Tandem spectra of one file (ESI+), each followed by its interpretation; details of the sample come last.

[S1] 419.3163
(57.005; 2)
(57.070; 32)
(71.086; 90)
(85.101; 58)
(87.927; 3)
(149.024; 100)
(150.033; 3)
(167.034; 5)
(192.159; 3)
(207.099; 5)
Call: Formula only (level 4): C26H42O4, [M+H]+.

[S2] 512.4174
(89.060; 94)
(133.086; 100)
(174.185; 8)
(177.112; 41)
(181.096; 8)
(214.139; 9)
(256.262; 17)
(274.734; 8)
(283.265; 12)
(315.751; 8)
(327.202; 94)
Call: Likely formula C26H54O8 ([M+NH4]+, ion C26H58NO8+). Class: Organooxygen compounds.
Chance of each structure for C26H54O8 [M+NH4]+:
- 0.30 Dodecylheptaglycol, CCCCCCCCCCCCOCCOCCOCCOCCOCCOCCOCCO
- 0.05 CCCCCCCCCCC(C)OCCOCCOCCOCCOCCOCCOCCO (in silico)
- 0.65 none of these

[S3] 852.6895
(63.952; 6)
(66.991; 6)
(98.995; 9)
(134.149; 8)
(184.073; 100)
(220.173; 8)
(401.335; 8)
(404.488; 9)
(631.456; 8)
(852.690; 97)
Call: Level 3: PC O-42:4 | C50H94NO7P | [M+H]+.

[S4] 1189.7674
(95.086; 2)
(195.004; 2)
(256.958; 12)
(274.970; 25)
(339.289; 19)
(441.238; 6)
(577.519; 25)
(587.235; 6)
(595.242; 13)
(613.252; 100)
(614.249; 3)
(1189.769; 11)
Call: Unknown.

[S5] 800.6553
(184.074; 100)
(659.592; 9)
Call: [M+H]+ of PC O-38:2, C46H90NO7P (rule-based lipid annotation).

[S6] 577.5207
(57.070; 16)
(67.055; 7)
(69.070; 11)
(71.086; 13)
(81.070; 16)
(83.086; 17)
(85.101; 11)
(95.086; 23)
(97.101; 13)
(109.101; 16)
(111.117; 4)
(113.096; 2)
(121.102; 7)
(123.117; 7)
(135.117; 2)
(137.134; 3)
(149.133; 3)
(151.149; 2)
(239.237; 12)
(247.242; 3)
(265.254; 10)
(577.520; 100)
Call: The ion is C37H69O4+. Class: Glycerolipids.

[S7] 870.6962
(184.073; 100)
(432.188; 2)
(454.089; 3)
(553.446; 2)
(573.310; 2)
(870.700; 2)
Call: PC 42:2, C50H96NO8P, [M+H]+; phosphatidylcholine by its class-specific fragments. Sum composition; the individual chains are not resolved.

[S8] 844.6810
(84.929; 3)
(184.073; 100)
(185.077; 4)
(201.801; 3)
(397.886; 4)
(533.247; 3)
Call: Lipid: PC 40:1 (C48H94NO8P, [M+H]+).

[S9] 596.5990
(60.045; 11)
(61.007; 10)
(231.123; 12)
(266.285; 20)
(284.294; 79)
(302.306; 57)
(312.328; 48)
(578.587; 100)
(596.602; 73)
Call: C38H77NO3, seen as [M+H]+: Cer 38:0;O2. Compound class: ceramide. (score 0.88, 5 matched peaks).

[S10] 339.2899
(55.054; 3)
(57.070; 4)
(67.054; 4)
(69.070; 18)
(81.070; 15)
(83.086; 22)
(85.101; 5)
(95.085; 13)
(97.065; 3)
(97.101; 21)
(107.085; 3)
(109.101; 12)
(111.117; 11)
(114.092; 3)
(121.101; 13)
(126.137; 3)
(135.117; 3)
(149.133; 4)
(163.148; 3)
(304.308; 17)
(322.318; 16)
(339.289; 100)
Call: The ion is C21H39O3+. Class: Glycerolipids. May be an in-source fragment.

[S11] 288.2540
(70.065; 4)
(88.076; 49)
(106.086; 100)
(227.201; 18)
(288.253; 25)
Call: [M+H]+ of C16H33NO3: Lauryl diethanolamide, CCCCCCCCCCCC(=O)N(CCO)CCO, or an isomer much like it. Class: Fatty Acyls.
Chance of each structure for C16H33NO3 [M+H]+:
- 0.16 Lauryl diethanolamide, CCCCCCCCCCCC(=O)N(CCO)CCO
- 0.84 none of these

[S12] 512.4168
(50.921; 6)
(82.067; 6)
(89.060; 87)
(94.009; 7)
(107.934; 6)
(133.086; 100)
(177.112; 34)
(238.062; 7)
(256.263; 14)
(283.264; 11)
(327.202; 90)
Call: Likely formula C26H54O8 ([M+NH4]+, ion C26H58NO8+). Class: Organooxygen compounds.
Chance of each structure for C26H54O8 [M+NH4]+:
- 0.30 Dodecylheptaglycol, CCCCCCCCCCCCOCCOCCOCCOCCOCCOCCOCCO
- 0.05 CCCCCCCCCCC(C)OCCOCCOCCOCCOCCOCCOCCO (in silico)
- 0.65 none of these

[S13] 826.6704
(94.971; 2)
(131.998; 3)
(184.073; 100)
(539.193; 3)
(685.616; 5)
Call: Lipid: PC O-40:3 (C48H92NO7P, [M+H]+). Sum composition; the individual chains are not resolved.

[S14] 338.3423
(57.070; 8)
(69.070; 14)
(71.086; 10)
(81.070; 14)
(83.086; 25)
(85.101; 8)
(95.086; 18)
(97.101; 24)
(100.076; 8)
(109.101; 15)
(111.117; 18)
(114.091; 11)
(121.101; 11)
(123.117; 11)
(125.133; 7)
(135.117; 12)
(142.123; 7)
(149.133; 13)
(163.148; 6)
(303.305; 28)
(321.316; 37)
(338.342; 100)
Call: Lipid FA 22:1 amide (C22H43NO, [M+H]+), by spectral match. Compound class: fatty acid amide.

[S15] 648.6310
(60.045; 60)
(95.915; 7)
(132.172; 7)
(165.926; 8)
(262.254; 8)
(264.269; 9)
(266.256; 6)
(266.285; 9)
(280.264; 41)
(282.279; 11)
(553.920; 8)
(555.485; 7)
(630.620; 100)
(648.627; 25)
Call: The ion is C42H82NO3+.

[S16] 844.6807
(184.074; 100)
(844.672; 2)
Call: Lipid: PC 40:1 (C48H94NO8P, [M+H]+).

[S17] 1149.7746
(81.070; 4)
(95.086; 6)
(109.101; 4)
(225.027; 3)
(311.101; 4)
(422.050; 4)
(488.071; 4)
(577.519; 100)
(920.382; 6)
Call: Not annotated.

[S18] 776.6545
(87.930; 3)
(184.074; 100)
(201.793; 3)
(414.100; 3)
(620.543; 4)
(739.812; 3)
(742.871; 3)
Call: Level 3: PC O-36:0 | C44H90NO7P | [M+H]+. Sum composition; the individual chains are not resolved.

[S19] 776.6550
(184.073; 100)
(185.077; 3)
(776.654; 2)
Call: [M+H]+ of PC O-36:0, C44H90NO7P (rule-based lipid annotation).

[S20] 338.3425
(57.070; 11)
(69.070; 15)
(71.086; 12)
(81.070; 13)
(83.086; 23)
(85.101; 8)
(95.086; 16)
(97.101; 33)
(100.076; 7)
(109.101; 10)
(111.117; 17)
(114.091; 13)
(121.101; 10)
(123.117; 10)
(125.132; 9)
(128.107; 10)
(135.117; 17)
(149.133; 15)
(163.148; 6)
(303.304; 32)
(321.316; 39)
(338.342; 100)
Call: FA 22:1 amide, C22H43NO, [M+H]+ (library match). Double-bond position and branching are not determined. (fatty acid amide).

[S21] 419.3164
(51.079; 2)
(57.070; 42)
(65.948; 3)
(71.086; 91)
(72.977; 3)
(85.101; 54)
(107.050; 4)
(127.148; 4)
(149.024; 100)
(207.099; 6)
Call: Best formula C26H42O4 as [M+H]+; not identified further.

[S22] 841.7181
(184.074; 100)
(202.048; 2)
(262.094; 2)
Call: SM 44:2;O2, C49H97N2O6P, [M+H]+; sphingomyelin by its class-specific fragments.

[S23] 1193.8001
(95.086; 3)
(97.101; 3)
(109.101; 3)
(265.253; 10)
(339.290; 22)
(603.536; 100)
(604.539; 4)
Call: No confident match or formula.

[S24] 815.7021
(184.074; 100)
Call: SM 42:1;O2, C47H95N2O6P, [M+H]+; sphingomyelin by its class-specific fragments.

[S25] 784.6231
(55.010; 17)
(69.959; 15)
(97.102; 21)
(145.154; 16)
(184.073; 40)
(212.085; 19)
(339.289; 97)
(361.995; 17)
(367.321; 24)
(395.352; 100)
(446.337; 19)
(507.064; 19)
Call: [M+H]+ of PE O-40:3, C45H86NO7P.

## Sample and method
Species: Homo sapiens
Mass spectrometer: Thermo Q Exactive Orbitrap
Study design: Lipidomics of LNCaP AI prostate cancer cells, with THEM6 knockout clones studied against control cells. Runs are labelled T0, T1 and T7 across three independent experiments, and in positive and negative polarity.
Strain: LNCaP AI
Extract: butanol-methanol (1:1)
Method: positive polarity, reversed-phase C18
Material: LNCaP AI cells
This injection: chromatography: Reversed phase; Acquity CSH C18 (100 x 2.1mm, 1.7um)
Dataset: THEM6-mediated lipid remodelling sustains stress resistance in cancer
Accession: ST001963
